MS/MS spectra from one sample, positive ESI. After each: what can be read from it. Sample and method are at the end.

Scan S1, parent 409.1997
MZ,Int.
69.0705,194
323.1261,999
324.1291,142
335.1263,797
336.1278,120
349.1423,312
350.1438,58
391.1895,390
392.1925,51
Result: Main product ions: 391.1895 C25H27O4+, 335.1263 C21H19O4+, 323.1261 C20H19O4+. The ion is C25H29O5+. It comes off at 12.0 min.

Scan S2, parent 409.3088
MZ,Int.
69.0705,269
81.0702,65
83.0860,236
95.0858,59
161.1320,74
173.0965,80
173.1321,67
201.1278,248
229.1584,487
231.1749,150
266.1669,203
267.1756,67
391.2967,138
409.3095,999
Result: Peaks explained: 229.1584 C16H21O+, 69.0705 C5H9+. Tentative composition C28H41O2+. It comes off at 11.7 min.

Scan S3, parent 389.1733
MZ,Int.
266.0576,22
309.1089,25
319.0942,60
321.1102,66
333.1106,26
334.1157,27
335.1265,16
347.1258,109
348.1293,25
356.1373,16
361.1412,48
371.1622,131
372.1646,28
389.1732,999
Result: Fragment formulas: 371.1622 C25H23O3+, 347.1258 C22H19O4+, 321.1102 C20H17O4+. The ion is C25H25O4+. It comes off at 12.0 min.

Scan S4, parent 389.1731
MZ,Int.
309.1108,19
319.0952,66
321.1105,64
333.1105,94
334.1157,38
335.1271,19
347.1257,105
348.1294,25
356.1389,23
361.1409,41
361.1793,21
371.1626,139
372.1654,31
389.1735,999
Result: Main product ions: 371.1626 C25H23O3+, 347.1257 C22H19O4+. The ion is C25H25O4+. It comes off at 12.4 min.

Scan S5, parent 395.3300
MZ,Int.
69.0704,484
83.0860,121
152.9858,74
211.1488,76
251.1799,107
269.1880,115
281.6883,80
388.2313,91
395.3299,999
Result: Peaks explained: 83.0860 C6H11+, 69.0704 C5H9+. The ion is C28H43O+. Class: Steroids and steroid derivatives. It comes off at 12.3 min.
Candidates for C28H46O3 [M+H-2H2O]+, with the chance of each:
  Cerevisterol, CC(C)C(C)C=CC(C)C1CCC2C3=CC(O)C4(O)CC(O)CCC4(C)C3CCC21C 30%
  ergosta-7,22-dien-2beta,3alpha,9alpha-triol, CC(C)C(C)C=CC(C)C1CCC2C3=CCC4CC(O)C(O)CC4(C)C3(O)CCC21C 4%
  none of these 66%

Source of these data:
Listed for the study as a whole: Bacteria, Fungi
Mass spectrometer: Q Exactive Plus
This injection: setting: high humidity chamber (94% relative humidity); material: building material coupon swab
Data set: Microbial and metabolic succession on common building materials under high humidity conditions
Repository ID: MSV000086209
